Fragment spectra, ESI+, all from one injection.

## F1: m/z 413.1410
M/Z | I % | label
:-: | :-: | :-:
136.061 | 100 | 
162.040 | 51 | 
281.098 | 27 | C10H13N6O4+ (piece *n1cnc2c(NC(=O)NC(C(=O)O)C(C)O)ncnc21)
137.061 | 6 | C8H9O2+
163.042 | 5 | 
120.065 | 3 | C4H10NO3+ (piece *NC(C(=O)O)C(C)O)
282.104 | 2 | 
Call: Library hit: N6-Threonylcarbamoyladenosine; C15H20N6O8; [M+H]+; CC(O)C(NC(=O)Nc1ncnc2c1ncn2C1OC(CO)C(O)C1O)C(=O)O. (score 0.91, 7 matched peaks). Elutes at 2.5 min.

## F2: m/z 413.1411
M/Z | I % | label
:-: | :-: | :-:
136.061 | 100 | 
162.040 | 60 | 
281.100 | 29 | 
137.063 | 6 | 
120.065 | 5 | C4H10NO3+ (piece *NC(C(=O)O)C(C)O)
163.044 | 5 | 
282.103 | 2 | 
Call: C15H20N6O8, seen as [M+H]+. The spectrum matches N6-Threonylcarbamoyladenosine, CC(O)C(NC(=O)Nc1ncnc2c1ncn2C1OC(CO)C(O)C1O)C(=O)O (MSI level 2). Elutes at 2.5 min.

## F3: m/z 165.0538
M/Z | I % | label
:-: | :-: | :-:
119.048 | 100 | C8H7O+ (CH2O2 lost)
91.054 | 76 | C7H7+ (C2H2O3 lost)
147.043 | 64 | C9H7O2+ (H2O lost)
120.054 | 10 | 
120.081 | 6 | 
95.048 | 6 | C6H7O+ (C3H2O2 lost)
148.046 | 5 | 
92.056 | 5 | 
103.055 | 5 | C8H7+ (CH2O3 lost)
65.040 | 4 | 
Call: Ion formula C9H9O3+; adduct and structure open. Class: Cinnamic acids and derivatives. (p = 1.00). Elutes at 3.2 min.

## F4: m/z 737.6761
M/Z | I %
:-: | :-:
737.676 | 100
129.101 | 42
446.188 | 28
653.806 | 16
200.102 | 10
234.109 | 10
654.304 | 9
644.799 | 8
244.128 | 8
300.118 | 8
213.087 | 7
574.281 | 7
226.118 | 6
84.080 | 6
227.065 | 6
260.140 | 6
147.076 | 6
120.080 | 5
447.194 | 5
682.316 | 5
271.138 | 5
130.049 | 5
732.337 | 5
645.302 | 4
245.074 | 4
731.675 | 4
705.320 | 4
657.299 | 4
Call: No confident match or formula. Elutes at 3.3 min.

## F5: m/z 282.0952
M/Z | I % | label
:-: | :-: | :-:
120.080 | 100 | C8H10N+
200.068 | 40 | C12H10NO2+ (CH6O4 lost)
144.079 | 34 | C10H10N+
172.074 | 19 | C11H10NO+
103.054 | 15 | C8H7+
182.059 | 13 | C12H8NO+
190.086 | 9 | C11H12NO2+ (C2H4O4 lost)
130.064 | 9 | C9H8N+
218.080 | 9 | C12H12NO3+ (CH2O2 + H2O lost)
146.058 | 8 | C9H8NO+
121.081 | 7 | 
159.091 | 6 | 
154.066 | 6 | 
157.066 | 5 | 
129.067 | 5 | 
84.082 | 5 | 
173.062 | 4 | 
201.122 | 4 | 
Call: Likely formula C13H15NO6 ([M+H]+, ion C13H16NO6+). (p = 0.99). Elutes at 3.4 min.
Candidates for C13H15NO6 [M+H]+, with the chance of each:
O=C(O)CC(O)C(=O)NC(Cc1ccccc1)C(=O)O (in silico), p=13%
O=C(CC(O)C(=O)O)NC(Cc1ccccc1)C(=O)O (in silico), p=7%
something else, p=80%

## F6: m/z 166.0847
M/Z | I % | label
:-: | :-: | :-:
120.080 | 100 | C8H10N+ phenylalanine immonium
103.053 | 71 | C8H7+ (CH5NO2 lost)
105.044 | 17 | 
91.054 | 12 | C7H7+ benzyl/tropylium
95.048 | 9 | C6H7O+ (C3H5NO lost)
121.081 | 8 | 
119.071 | 5 | 
104.058 | 4 | 
84.958 | 4 | 
115.054 | 4 | 
79.054 | 4 | C6H7+ (piece *c1ccccc1)
56.967 | 4 | 
93.071 | 3 | C7H9+ (piece *Cc1ccccc1)
Call: Phenylalanine, C9H11NO2, [M+H]+, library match (level 2). SMILES NC(Cc1ccccc1)C(=O)O A positional isomer or stereoisomer could give the same spectrum. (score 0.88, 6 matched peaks). Elutes at 3.4 min.

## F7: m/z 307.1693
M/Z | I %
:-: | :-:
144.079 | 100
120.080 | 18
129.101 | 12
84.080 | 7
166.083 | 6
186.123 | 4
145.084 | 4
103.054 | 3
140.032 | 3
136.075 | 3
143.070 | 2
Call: No confident match or formula. Elutes at 3.6 min.

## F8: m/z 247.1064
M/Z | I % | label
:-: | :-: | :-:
159.090 | 100 | C10H11N2+ tryptophan immonium
146.059 | 77 | C9H8NO+
132.079 | 57 | C9H10N+ (piece *Cc1c[nH]c2ccccc12)
188.069 | 47 | C11H10NO2+ (piece *C(Cc1c[nH]c2ccccc12)C(=O)O)
130.064 | 40 | C9H8N+ indolylmethyl (quinolinium)
144.081 | 32 | C10H10N+
170.059 | 28 | C11H8NO+ (C2H7NO2 lost)
118.064 | 27 | C8H8N+ (piece *c1c[nH]c2ccccc12)
142.063 | 22 | C10H8N+
143.069 | 9 | 
115.053 | 8 | C9H7+
160.076 | 8 | C10H10NO+ (C3H5NO2 lost)
171.063 | 8 | 
117.065 | 7 | C4H9N2O2+
147.064 | 7 | 
133.081 | 7 | 
160.092 | 6 | 
189.069 | 5 | 
158.084 | 5 | 
201.103 | 5 | C12H13N2O+ (CH2O2 lost)
169.077 | 4 | C11H9N2+ (C2H6O3 lost)
120.079 | 4 | 
131.065 | 3 | 
154.070 | 3 | 
91.055 | 3 | 
187.085 | 3 | C11H11N2O+ (C2H4O2 lost)
183.093 | 2 | 
Call: N-Acetyltryptophan, C13H14N2O3, [M+H]+, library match (level 2). SMILES CC(O)=NC(Cc1c[nH]c2ccccc12)C(=O)O. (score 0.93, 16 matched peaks). Elutes at 3.7 min.

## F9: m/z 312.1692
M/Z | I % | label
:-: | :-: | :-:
144.079 | 100 | C10H10N+
169.096 | 67 | C8H13N2O2+
145.083 | 12 | 
312.169 | 11 | C18H22N3O2+ (precursor)
170.098 | 6 | 
143.072 | 5 | 
117.068 | 3 | 
152.070 | 2 | 
Call: Ion formula C18H22N3O2+; adduct and structure open. (p = 0.97). Elutes at 3.9 min.

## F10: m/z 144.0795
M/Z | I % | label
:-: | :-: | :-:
144.079 | 100 | C10H10N+ (precursor)
115.053 | 64 | C9H7+ (CH3N lost)
117.058 | 47 | 
91.054 | 19 | C7H7+ (C3H3N lost)
142.064 | 17 | 
116.057 | 13 | 
128.050 | 8 | C9H6N+ (CH4 lost)
118.063 | 7 | 
127.054 | 7 | C10H7+ (NH3 lost)
89.039 | 5 | C7H5+ (C3H5N lost)
103.054 | 4 | C8H7+ (C2H3N lost)
90.045 | 4 | 
105.045 | 4 | 
129.050 | 3 | 
126.045 | 3 | 
95.049 | 2 | 
92.057 | 2 | 
134.057 | 2 | 
102.045 | 1 | 
Call: Ion formula C10H10N+; adduct and structure open. (p = 1.00). Elutes at 4.0 min.

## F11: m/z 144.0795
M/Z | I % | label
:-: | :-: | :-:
144.080 | 100 | C10H10N+ (precursor)
115.053 | 70 | C9H7+ (CH3N lost)
117.059 | 42 | 
91.054 | 19 | C7H7+ (C3H3N lost)
116.058 | 16 | 
142.064 | 14 | 
128.050 | 8 | C9H6N+ (CH4 lost)
118.064 | 6 | 
127.054 | 6 | C10H7+ (NH3 lost)
89.038 | 5 | C7H5+ (C3H5N lost)
90.047 | 5 | 
105.045 | 4 | 
103.054 | 4 | C8H7+ (C2H3N lost)
129.054 | 4 | 
126.046 | 2 | 
95.047 | 2 | 
92.059 | 2 | 
134.061 | 2 | 
Call: Ion formula C10H10N+; adduct and structure open. Class: Indoles and derivatives. (p = 1.00). Elutes at 4.0 min.

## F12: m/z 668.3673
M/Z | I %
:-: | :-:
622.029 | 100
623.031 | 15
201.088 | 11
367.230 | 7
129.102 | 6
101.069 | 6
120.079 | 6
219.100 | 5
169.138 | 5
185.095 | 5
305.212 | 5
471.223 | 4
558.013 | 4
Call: No annotation. Elutes at 4.5 min.

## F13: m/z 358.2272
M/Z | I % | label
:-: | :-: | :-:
215.154 | 100 | C14H19N2+
144.080 | 83 | C10H10N+
358.226 | 47 | C24H28N3+ (precursor)
216.155 | 15 | 
145.084 | 5 | 
253.071 | 5 | 
Call: Ion formula C24H28N3+; adduct and structure open. (p = 0.91). Elutes at 5.4 min.

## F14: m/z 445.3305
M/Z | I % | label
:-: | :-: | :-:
427.321 | 100 | C28H43O3+ (H2O lost)
428.326 | 28 | 
269.190 | 21 | C19H25O+
351.269 | 17 | C25H35O+ (C3H10O3 lost)
99.080 | 16 | C6H11O+
175.111 | 15 | C12H15O+
157.100 | 13 | C12H13+
267.173 | 11 | 
147.116 | 10 | C11H15+
161.132 | 9 | C12H17+
251.181 | 8 | 
271.209 | 8 | 
173.096 | 8 | C12H13O+
215.141 | 8 | C15H19O+
429.328 | 7 | 
163.146 | 7 | C12H19+
445.333 | 6 | C28H45O4+ (precursor)
119.086 | 6 | C9H11+
161.094 | 6 | 
95.085 | 6 | C7H11+
352.273 | 6 | 
391.294 | 6 | 
121.101 | 5 | C9H13+
145.102 | 5 | C11H13+
93.070 | 5 | C7H9+
133.093 | 5 | 
149.133 | 5 | C11H17+
253.194 | 5 | C19H25+
Call: Ion formula C28H45O4+; adduct and structure open. (p = 0.97). Elutes at 5.5 min.

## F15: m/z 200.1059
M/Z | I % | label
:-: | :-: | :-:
109.052 | 100 | 
200.105 | 44 | C13H14NO+ (precursor)
107.073 | 22 | 
108.044 | 17 | C6H6NO+ (C7H8 lost)
106.064 | 14 | C7H8N+ (C6H6O lost)
185.082 | 11 | 
110.054 | 7 | 
167.075 | 5 | 
184.074 | 5 | C12H10NO+ (CH4 lost)
183.066 | 3 | 
198.090 | 3 | 
95.048 | 3 | 
126.090 | 3 | 
Call: Likely formula C13H13NO ([M+H]+, ion C13H14NO+). (p = 0.99). Elutes at 5.6 min.

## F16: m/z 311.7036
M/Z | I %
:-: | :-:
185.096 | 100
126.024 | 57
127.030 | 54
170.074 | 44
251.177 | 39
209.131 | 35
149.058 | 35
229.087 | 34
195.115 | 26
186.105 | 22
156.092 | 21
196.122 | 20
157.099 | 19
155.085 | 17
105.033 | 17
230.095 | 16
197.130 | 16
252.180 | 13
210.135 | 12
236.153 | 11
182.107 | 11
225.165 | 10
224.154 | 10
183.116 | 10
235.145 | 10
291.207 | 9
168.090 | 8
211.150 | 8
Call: Unassigned. Elutes at 6.5 min.

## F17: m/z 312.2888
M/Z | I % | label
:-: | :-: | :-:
294.278 | 100 | C19H36NO+ (H2O lost)
264.267 | 38 | C18H34N+ (CH4O2 lost)
295.281 | 22 | 
95.085 | 20 | C7H11+
276.267 | 14 | C19H34N+ (2 H2O lost)
105.069 | 14 | C8H9+
109.100 | 13 | C8H13+
133.100 | 11 | C10H13+
91.054 | 11 | C7H7+
93.070 | 11 | C7H9+
119.084 | 11 | C9H11+
147.115 | 11 | C11H15+
83.086 | 10 | C6H11+
81.069 | 10 | C6H9+
135.115 | 9 | C10H15+
97.101 | 8 | C7H13+
107.085 | 8 | C8H11+
79.054 | 8 | C6H7+
121.100 | 7 | C9H13+
82.065 | 7 | C5H8N+
126.090 | 6 | C7H12NO+
265.271 | 6 | 
86.059 | 6 | C4H8NO+
108.081 | 6 | C7H10N+
94.065 | 5 | C6H8N+
123.115 | 5 | C9H15+
161.130 | 4 | C12H17+
69.071 | 4 | C5H9+
Call: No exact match. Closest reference: SPB 17:1;O2 ([M+H]+ 286.2741), shifted by +26.0157 (+C2H2). So [M+H]+ of C19H37NO2. Probably C2H2 more (two carbons and a double bond); the site is not known. The link is tentative. Elutes at 6.6 min.

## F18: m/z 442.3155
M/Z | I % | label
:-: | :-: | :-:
186.075 | 100 | C8H12NO4+
442.315 | 54 | C24H44NO6+ (precursor)
158.081 | 40 | C7H12NO3+
168.064 | 18 | C8H10NO3+
142.049 | 18 | C6H8NO3+
414.322 | 16 | C23H44NO5+ (CO lost)
424.304 | 16 | C24H42NO5+ (H2O lost)
140.034 | 13 | C6H6NO3+
187.078 | 11 | 
184.059 | 11 | C8H10NO4+
156.064 | 10 | C7H10NO3+
140.070 | 10 | C7H10NO2+
396.312 | 9 | C23H42NO4+ (CH2O2 lost)
142.085 | 8 | C7H12NO2+
202.069 | 7 | C8H12NO5+
425.307 | 7 | 
406.293 | 6 | C24H40NO4+ (2 H2O lost)
415.319 | 6 | 
188.088 | 5 | 
130.086 | 5 | C6H12NO2+
159.087 | 4 | 
370.301 | 4 | 
112.075 | 4 | 
114.054 | 4 | 
162.074 | 4 | 
174.074 | 4 | 
112.039 | 4 | 
378.301 | 3 | 
Call: Best ion formula, uncertain: C24H44NO6+. (p = 0.78). Elutes at 6.8 min.

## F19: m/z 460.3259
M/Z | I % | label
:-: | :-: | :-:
442.316 | 100 | C24H44NO6+ (H2O lost)
186.075 | 37 | C8H12NO4+
443.319 | 29 | 
216.086 | 10 | C9H14NO5+
424.305 | 8 | C24H42NO5+ (2 H2O lost)
168.064 | 8 | C8H10NO3+
170.080 | 4 | C8H12NO3+
444.323 | 4 | 
202.070 | 4 | 
188.091 | 3 | 
156.065 | 3 | 
187.078 | 3 | 
140.070 | 3 | 
142.049 | 3 | 
158.080 | 3 | 
414.322 | 3 | 
396.311 | 3 | 
142.086 | 3 | 
184.060 | 2 | 
265.251 | 2 | 
130.049 | 2 | 
198.074 | 2 | 
460.327 | 2 | C24H46NO7+ (precursor)
204.086 | 2 | 
425.308 | 2 | 
Call: Best ion formula, uncertain: C24H46NO7+. (p = 0.76). Elutes at 6.8 min.

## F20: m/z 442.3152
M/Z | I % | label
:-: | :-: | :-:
186.074 | 100 | C8H12NO4+
442.314 | 58 | C24H44NO6+ (precursor)
158.079 | 33 | C7H12NO3+
168.063 | 24 | 
142.049 | 20 | C6H8NO3+
424.304 | 18 | C24H42NO5+ (H2O lost)
140.033 | 16 | C6H6NO3+
414.323 | 14 | C23H44NO5+ (CO lost)
140.070 | 13 | C7H10NO2+
184.060 | 13 | C8H10NO4+
202.070 | 12 | C8H12NO5+
156.064 | 12 | C7H10NO3+
187.078 | 11 | 
142.084 | 10 | C7H12NO2+
406.294 | 7 | C24H40NO4+ (2 H2O lost)
396.307 | 6 | C23H42NO4+ (CH2O2 lost)
378.306 | 6 | 
114.055 | 6 | C5H8NO2+
188.093 | 6 | 
130.083 | 5 | 
185.062 | 5 | 
124.037 | 5 | C6H6NO2+
174.074 | 5 | C7H12NO4+
425.314 | 4 | 
265.251 | 4 | C18H33O+
379.309 | 4 | 
415.319 | 4 | 
159.087 | 4 | 
Call: Best ion formula, uncertain: C24H44NO6+. (p = 0.78). Elutes at 6.8 min.

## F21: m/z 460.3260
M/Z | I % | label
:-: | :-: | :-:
442.315 | 100 | C24H44NO6+ (H2O lost)
186.075 | 38 | C8H12NO4+
443.318 | 28 | 
414.320 | 15 | C23H44NO5+ (CH2O2 lost)
460.325 | 13 | C24H46NO7+ (precursor)
204.085 | 12 | C8H14NO5+
424.305 | 11 | C24H42NO5+ (2 H2O lost)
216.085 | 9 | C9H14NO5+
168.064 | 8 | C8H10NO3+
158.080 | 6 | C7H12NO3+
202.070 | 6 | C8H12NO5+
184.059 | 5 | C8H10NO4+
444.325 | 5 | 
396.311 | 4 | C23H42NO4+ (CH2O2 + H2O lost)
156.064 | 4 | C7H10NO3+
187.078 | 4 | 
415.324 | 4 | 
142.048 | 4 | 
170.080 | 3 | 
425.306 | 3 | 
174.074 | 3 | 
406.293 | 2 | 
140.070 | 2 | 
188.089 | 2 | 
114.054 | 2 | 
265.252 | 2 | 
Call: Ion formula C24H46NO7+; adduct and structure open. (p = 0.93). Elutes at 6.8 min.

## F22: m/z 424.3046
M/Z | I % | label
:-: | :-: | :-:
424.305 | 100 | C24H42NO5+ (precursor)
124.038 | 87 | C6H6NO2+
125.040 | 6 | 
140.032 | 4 | 
112.038 | 2 | 
Call: Ion formula C24H42NO5+; adduct and structure open. (p = 0.91). Elutes at 6.9 min.

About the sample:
Source given for the study: food metagenome
Acquired on: maXis
Extract: ethanol-water
Material: food
Method: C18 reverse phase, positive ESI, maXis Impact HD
Title: GFOP - Food - Plate1-26;28
